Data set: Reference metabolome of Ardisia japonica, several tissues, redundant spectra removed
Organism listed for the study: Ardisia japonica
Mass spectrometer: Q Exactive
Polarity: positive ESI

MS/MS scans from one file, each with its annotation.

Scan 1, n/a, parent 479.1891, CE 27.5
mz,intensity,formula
69.034,1,C4H5O+
69.071,1,C5H9+
81.071,1,C6H9+
85.029,1,C4H5O2+
91.055,1,C7H7+
93.071,2,C7H9+
97.029,2,C5H5O2+
107.086,1,C8H11+
115.039,1,C5H7O3+
121.101,1,C9H13+
123.117,1,C9H15+
133.050,2,C5H9O4+
137.060,1,C8H9O2+
151.075,2,C9H11O2+
169.047,1,C6H10NaO4+
227.053,1,C8H12NaO6+
231.136,7,C13H20NaO2+
245.064,2,C8H14NaO7+
289.053,3,C9H14NaO9+ (loss of C13H18O)
393.189,9,C19H30NaO7+ (loss of C3H2O3)
435.199,20,C21H32NaO8+ (loss of CO2)
479.189,100,C22H32NaO10+ precursor
C22H32NaO10+; most likely C22H32O10 as [M+Na]+. No structure assigned. Estimated probability 0.95.
Possible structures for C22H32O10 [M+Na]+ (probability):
  CC1=CC(=O)CC(C)(C)C1C=CC(C)OC1OC(COC(=O)CC(=O)O)C(O)C(O)C1O (in silico): 0.10
  not listed: 0.90

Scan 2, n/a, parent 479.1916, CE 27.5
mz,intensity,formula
69.034,7,C4H5O+
81.034,5,C5H5O+
85.029,12,C4H5O2+
87.008,4,C3H3O3+
97.029,6,C5H5O2+
109.029,4,C6H5O2+
127.039,8,C6H7O3+
129.070,7,C10H9+
142.078,3,
143.085,13,C11H11+
145.101,11,C11H13+
151.076,4,C9H11O2+
155.086,3,
156.093,18,C12H12+•
157.101,4,C12H13+
159.029,3,
159.117,4,
171.117,35,C13H15+
173.096,11,C12H13O+
195.117,8,C15H15+
213.127,9,C15H17O+
231.138,100,C15H19O2+
The ion is C24H31O10+. Estimated probability 0.97.

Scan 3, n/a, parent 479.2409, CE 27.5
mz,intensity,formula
81.071,1,C6H9+
91.055,1,C7H7+
163.076,1,C10H11O2+
175.037,1,C8H8NaO3+
193.050,1,C10H9O4+
479.240,100,C27H36NaO6+ precursor
The ion is C27H36NaO6+. Estimated probability 0.94.

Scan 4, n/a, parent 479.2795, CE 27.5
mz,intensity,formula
67.055,6,C5H7+
79.055,5,C6H7+
81.071,6,C6H9+
125.060,27,C7H9O2+
137.060,24,C8H9O2+
153.055,32,C8H9O3+
161.060,7,C10H9O2+
162.068,5,C10H10O2+•
163.075,13,C10H11O2+
175.075,23,C11H11O2+
187.075,21,C12H11O2+
189.091,5,C12H13O2+
200.083,5,C13H12O2+•
201.091,11,C13H13O2+
203.107,25,C13H15O2+
214.099,6,C14H14O2+•
215.107,31,C14H15O2+
217.122,21,C14H17O2+
227.107,8,C15H15O2+
229.122,20,C15H17O2+
243.138,16,C16H19O2+
479.280,100,C30H39O5+ precursor
The ion is C30H39O5+. Estimated probability 0.93.

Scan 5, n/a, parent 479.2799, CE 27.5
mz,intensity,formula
67.055,9,C5H7+
79.055,10,C6H7+
91.055,12,C7H7+
107.050,11,C7H7O+
125.060,45,C7H9O2+
135.081,9,C9H11O+
137.060,34,C8H9O2+
151.075,12,C9H11O2+
153.055,49,C8H9O3+
160.052,9,
161.060,13,C10H9O2+
163.075,100,C10H11O2+
174.067,9,
175.076,46,C11H11O2+
177.091,36,C11H13O2+
187.075,54,C12H11O2+
189.091,32,C12H13O2+
201.091,24,C13H13O2+
203.107,14,C13H15O2+
215.107,23,C14H15O2+
229.122,12,C15H17O2+
479.280,58,C30H39O5+ precursor
The ion is C30H39O5+. Estimated probability 0.93.

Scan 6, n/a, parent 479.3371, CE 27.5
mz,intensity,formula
55.055,8,C4H7+
67.055,5,C5H7+
69.071,6,C5H9+
81.071,18,C6H9+
95.086,15,C7H11+
99.008,4,C4H3O3+
109.102,5,C8H13+
123.118,3,
177.055,6,C10H9O3+
181.050,8,C9H9O4+
183.065,3,
189.091,10,C12H13O2+
195.066,22,C10H11O4+
209.080,10,C11H13O4+
223.097,11,C12H15O4+
237.113,13,C13H17O4+
249.113,12,C14H17O4+
461.326,100,C28H45O5+ (loss of H2O)
462.330,3,
479.337,17,C28H47O6+ precursor
The ion is C28H47O6+. Estimated probability 0.97.

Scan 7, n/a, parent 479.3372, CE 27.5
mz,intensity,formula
55.055,9,C4H7+
67.055,10,C5H7+
69.071,16,C5H9+
81.071,23,C6H9+
95.086,19,C7H11+
99.008,8,C4H3O3+
109.102,7,C8H13+
177.055,7,C10H9O3+
181.050,12,C9H9O4+
183.066,4,C9H11O4+
189.091,11,C12H13O2+
195.065,28,C10H11O4+
209.081,12,C11H13O4+
223.096,17,C12H15O4+
237.112,19,C13H17O4+
249.112,12,C14H17O4+
251.128,6,C14H19O4+
307.191,4,C18H27O4+ (loss of C10H20O2)
443.318,4,
461.326,100,C28H45O5+ (loss of H2O)
462.330,5,
479.338,45,C28H47O6+ precursor
The ion is C28H47O6+. Estimated probability 0.97.

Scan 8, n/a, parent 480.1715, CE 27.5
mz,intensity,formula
57.034,13,C3H5O+
61.029,4,C2H5O2+
69.034,10,C4H5O+
73.029,25,C3H5O2+
85.029,18,C4H5O2+
97.029,19,C5H5O2+
109.029,4,C6H5O2+
115.039,18,C5H7O3+
127.039,5,C6H7O3+
133.050,5,C5H9O4+
137.023,67,C7H5O3+
145.050,6,C6H9O4+
153.018,14,
169.050,100,C8H9O4+
263.055,4,
303.046,3,
317.066,5,
318.069,12,
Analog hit: Gaultherin | COC(=O)c1ccccc1OC1OC(COC2OCC(O)C(O)C2O)C(O)C(O)C1O | [M+NH4]+ | delta +15.9949 | +O. Ion C19H30NO13+, neutral C19H26O13. Probably an extra oxygen (hydroxylated or oxidized form); the site is not known. The link is tentative.

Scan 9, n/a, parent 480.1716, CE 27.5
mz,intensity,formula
57.034,9,C3H5O+
71.050,73,C4H7O+
73.029,3,
75.045,5,C3H7O2+
83.050,12,C5H7O+
85.029,100,C4H5O2+
97.029,4,
111.044,11,C6H7O2+
127.039,4,
129.055,50,C6H9O3+
137.023,4,
147.065,22,C6H11O4+
155.034,9,C7H7O4+
164.092,3,
167.034,5,C8H7O4+
C19H30NO13+; most likely C19H26O13 as [M+NH4]+. No structure assigned. Estimated probability 0.99.

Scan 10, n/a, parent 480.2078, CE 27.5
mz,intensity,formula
69.034,3,
85.029,14,C4H5O2+
91.055,27,C7H7+
93.070,8,C7H9+
97.029,5,C5H5O2+
109.065,7,C7H9O+
119.061,5,
121.065,100,C8H9O+
127.039,3,
133.101,5,C10H13+
145.050,6,C6H9O4+
C20H34NO12+; most likely C20H30O12 as [M+NH4]+. No structure assigned. Estimated probability 0.93.

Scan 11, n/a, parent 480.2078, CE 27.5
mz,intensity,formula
61.029,5,C2H5O2+
69.034,10,C4H5O+
73.029,5,C3H5O2+
81.034,4,C5H5O+
85.029,58,C4H5O2+
91.040,3,
93.071,3,
97.029,13,C5H5O2+
103.055,4,
109.029,4,C6H5O2+
121.065,100,C8H9O+
127.039,15,C6H7O3+
139.075,19,C8H11O2+
140.047,7,
145.050,28,C6H9O4+
155.070,12,C8H11O3+
163.060,13,C6H11O5+
181.049,10,C9H9O4+
209.081,4,
227.091,10,C11H15O5+
301.128,19,C14H21O7+ (loss of C6H13NO5)
325.113,4,
C20H34NO12+; most likely C20H30O12 as [M+NH4]+. No structure assigned. Estimated probability 0.94.

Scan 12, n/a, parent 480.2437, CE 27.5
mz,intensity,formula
57.034,3,
67.055,4,C5H7+
79.055,7,C6H7+
81.034,4,
81.071,5,C6H9+
83.086,4,C6H11+
85.029,3,
93.070,11,C7H9+
95.050,3,
95.086,14,C7H11+
107.050,3,
107.086,9,C8H11+
119.086,4,
121.101,5,C9H13+
135.117,22,C10H15+
145.101,12,C11H13+
163.112,32,C11H15O+
181.122,6,C11H17O2+
227.128,47,C12H19O4+
283.154,100,C15H23O5+ (loss of C6H15NO6)
284.158,3,
C21H38NO11+; most likely C21H34O11 as [M+NH4]+. No structure assigned. Estimated probability 0.98.

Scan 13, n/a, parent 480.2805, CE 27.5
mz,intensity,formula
57.034,11,C3H5O+
67.055,7,C5H7+
69.034,7,C4H5O+
69.071,9,C5H9+
71.050,56,C4H7O+
73.029,9,C3H5O2+
79.055,9,C6H7+
81.071,100,C6H9+
83.050,8,C5H7O+
85.029,81,C4H5O2+
95.086,23,C7H11+
97.029,11,C5H5O2+
111.044,6,C6H7O2+
115.039,6,C5H7O3+
123.117,7,C9H15+
127.039,7,C6H7O3+
129.055,35,C6H9O3+
137.132,28,C10H17+
145.049,4,C6H9O4+
147.065,20,C6H11O4+
151.112,7,C10H15O+
164.092,8,C6H14NO4+
C22H42NO10+; most likely C22H38O10 as [M+NH4]+. No structure assigned. Estimated probability 0.99.

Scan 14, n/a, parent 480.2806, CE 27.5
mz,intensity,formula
57.034,9,C3H5O+
69.034,6,C4H5O+
71.050,49,C4H7O+
81.071,54,C6H9+
83.050,14,C5H7O+
85.029,100,C4H5O2+
95.086,7,C7H11+
97.029,8,C5H5O2+
111.045,9,C6H7O2+
123.117,3,
127.039,11,C6H7O3+
129.055,38,C6H9O3+
137.133,58,C10H17+
145.050,12,C6H9O4+
147.065,8,C6H11O4+
163.060,7,C6H11O5+
255.087,4,C12H15O6+
273.097,8,
309.118,13,C12H21O9+ (loss of C10H21NO)
C22H42NO10+; most likely C22H38O10 as [M+NH4]+. No structure assigned. Estimated probability 0.98.

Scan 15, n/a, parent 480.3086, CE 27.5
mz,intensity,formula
55.055,11,C4H7+
57.034,7,C3H5O+
57.071,6,C4H9+
67.055,10,C5H7+
69.071,19,C5H9+
79.055,4,
81.071,10,C6H9+
83.086,12,C6H11+
93.070,6,C7H9+
95.086,11,C7H11+
97.102,7,C7H13+
107.086,5,C8H11+
109.102,5,C8H13+
121.101,5,C9H13+
135.117,4,
339.289,100,C21H39O3+ (loss of C2H8NO4P)
340.293,4,
LPE 18:1, C23H46NO7P, [M+H]+; lysophosphatidylethanolamine by its class-specific fragments.

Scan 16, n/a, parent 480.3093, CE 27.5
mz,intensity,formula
55.055,8,C4H7+
57.071,6,C4H9+
62.061,21,C2H8NO+
67.055,12,C5H7+
69.071,18,C5H9+
79.055,7,C6H7+
81.071,11,C6H9+
83.086,11,C6H11+
93.070,6,C7H9+
95.086,12,C7H11+
97.102,7,C7H13+
98.985,7,H4O4P+
109.102,5,C8H13+
121.101,6,C9H13+
124.938,5,
135.117,4,C10H15+
155.010,7,C3H8O5P+
216.064,4,C5H15NO6P+
308.294,17,C20H38NO+ (loss of C3H9O6P)
339.290,100,C21H39O3+ (loss of C2H8NO4P)
419.256,4,C21H40O6P+ (loss of C2H7NO)
462.297,4,C23H45NO6P+ (loss of H2O)
Level 3: LPE 18:1 | C23H46NO7P | [M+H]+.

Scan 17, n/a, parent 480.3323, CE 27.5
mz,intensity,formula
55.055,6,C4H7+
67.055,20,C5H7+
69.071,7,C5H9+
79.055,15,C6H7+
81.071,18,C6H9+
91.055,22,C7H7+
93.070,18,C7H9+
95.086,14,C7H11+
105.070,21,C8H9+
107.086,9,C8H11+
109.102,6,C8H13+
117.070,14,C9H9+
119.086,19,C9H11+
131.086,20,C10H11+
133.101,8,C10H13+
143.086,8,C11H11+
145.101,10,C11H13+
157.102,6,C12H13+
371.256,7,
389.267,10,
445.295,100,C27H41O5+ (loss of H2O + NH3)
463.305,22,C27H43O6+ (loss of NH3)
C27H46NO6+; most likely C27H42O6 as [M+NH4]+. No structure assigned. Estimated probability 1.00.

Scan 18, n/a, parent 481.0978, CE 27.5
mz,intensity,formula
79.019,6,C5H3O+
85.029,4,C4H5O2+
125.023,3,
143.034,7,C6H7O4+
153.018,100,C7H5O4+
177.018,3,
181.049,8,C9H9O4+
209.044,7,C10H9O5+
233.044,3,
247.060,3,
275.055,8,C14H11O6+
293.065,5,C14H13O7+ (loss of C7H8O6)
C21H21O13+; most likely C21H20O13 as [M+H]+. No structure assigned. Estimated probability 0.99.
Possible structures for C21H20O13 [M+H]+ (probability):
  11-o-Galloylbergenin, COc1c(O)cc2c(c1O)C1OC(COC(=O)c3cc(O)c(O)c(O)c3)C(O)C(O)C1OC2=O: 0.08
  4-o-Galloylbergenin, COc1c(O)cc2c(c1O)C1OC(CO)C(O)C(OC(=O)c3cc(O)c(O)c(O)c3)C1OC2=O: 0.05
  not listed: 0.87

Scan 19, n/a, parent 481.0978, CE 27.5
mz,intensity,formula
79.019,6,C5H3O+
85.029,4,C4H5O2+
125.023,4,
143.034,8,C6H7O4+
153.018,100,C7H5O4+
177.018,4,
181.049,8,C9H9O4+
209.044,7,C10H9O5+
233.044,4,
247.060,4,
275.055,9,C14H11O6+
293.065,7,C14H13O7+ (loss of C7H8O6)
C21H21O13+; most likely C21H20O13 as [M+H]+. No structure assigned. Estimated probability 0.99.
Possible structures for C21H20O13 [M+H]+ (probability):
  11-o-Galloylbergenin, COc1c(O)cc2c(c1O)C1OC(COC(=O)c3cc(O)c(O)c(O)c3)C(O)C(O)C1OC2=O: 0.08
  4-o-Galloylbergenin, COc1c(O)cc2c(c1O)C1OC(CO)C(O)C(OC(=O)c3cc(O)c(O)c(O)c3)C1OC2=O: 0.05
  not listed: 0.87

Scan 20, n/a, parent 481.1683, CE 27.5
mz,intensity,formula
137.060,3,C8H9O2+
181.049,3,C9H9O4+
227.053,2,C8H12NaO6+
233.115,7,C12H18NaO3+
271.042,5,C9H12NaO8+
395.166,7,
437.177,28,C20H30NaO9+ (loss of CO2)
438.180,1,
481.166,100,C21H30NaO11+ precursor
C21H30NaO11+; most likely C21H30O11 as [M+Na]+. No structure assigned. Estimated probability 0.94.

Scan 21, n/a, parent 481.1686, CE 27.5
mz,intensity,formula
69.034,1,C4H5O+
70.049,1,
85.029,2,C4H5O2+
95.086,2,C7H11+
97.029,1,C5H5O2+
107.086,1,
109.102,1,
137.059,2,C8H9O2+
151.039,1,C8H7O3+
153.019,1,
161.030,1,
227.052,2,C8H12NaO6+
233.114,6,C12H18NaO3+
271.042,5,C9H12NaO8+
395.166,5,
419.166,1,
437.178,24,C20H30NaO9+ (loss of CO2)
438.181,1,
481.168,100,C21H30NaO11+ precursor
C21H30NaO11+; most likely C21H30O11 as [M+Na]+. No structure assigned. Estimated probability 0.91.

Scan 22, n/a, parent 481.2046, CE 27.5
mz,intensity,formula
81.071,1,
233.151,3,C13H22NaO2+
395.204,13,C19H32NaO7+ (loss of C3H2O3)
437.215,31,C21H34NaO8+ (loss of CO2)
438.218,1,
481.204,100,C22H34NaO10+ precursor
C22H34NaO10+; most likely C22H34O10 as [M+Na]+. No structure assigned. Estimated probability 0.95.
Possible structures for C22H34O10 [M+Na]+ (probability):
  CC1=CC(=O)CC(C)(C)C1CCC(C)OC1OC(COC(=O)CC(=O)O)C(O)C(O)C1O: 0.35
  not listed: 0.65

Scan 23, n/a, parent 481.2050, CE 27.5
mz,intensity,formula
67.055,1,
69.034,1,
71.050,2,C4H7O+
81.071,3,C6H9+
85.029,3,C4H5O2+
97.029,1,
107.086,1,
109.102,1,C8H13+
121.102,1,
129.055,1,C6H9O3+
133.101,1,C10H13+
137.060,3,C8H9O2+
137.133,1,
139.039,1,C7H7O3+
161.029,1,
233.152,3,C13H22NaO2+
289.054,2,
319.227,1,C20H31O3+ (loss of C2H3NaO7)
395.204,7,C19H32NaO7+ (loss of C3H2O3)
431.078,1,
437.214,23,C21H34NaO8+ (loss of CO2)
481.204,100,C22H34NaO10+ precursor
C22H34NaO10+; most likely C22H34O10 as [M+Na]+. No structure assigned. Estimated probability 0.96.

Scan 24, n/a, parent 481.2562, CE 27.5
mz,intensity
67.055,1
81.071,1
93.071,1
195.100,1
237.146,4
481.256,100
Unknown.

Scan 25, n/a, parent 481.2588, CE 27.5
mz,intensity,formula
67.055,23,C5H7+
79.055,22,C6H7+
81.071,24,C6H9+
91.055,15,C7H7+
93.070,21,C7H9+
95.086,14,C7H11+
105.070,14,C8H9+
123.044,26,C7H7O2+
125.060,59,C7H9O2+
127.039,31,C6H7O3+
133.065,15,C9H9O+
137.023,100,C7H5O3+
137.060,24,C8H9O2+
149.059,13,C9H9O2+
153.055,94,C8H9O3+
161.060,15,C10H9O2+
177.055,20,C10H9O3+
179.070,21,C10H11O3+
193.086,27,C11H13O3+
213.091,19,C14H13O2+
463.246,27,
481.255,19,C29H37O6+ precursor
Formula only (level 4): ion C29H37O6+; adduct uncertain.
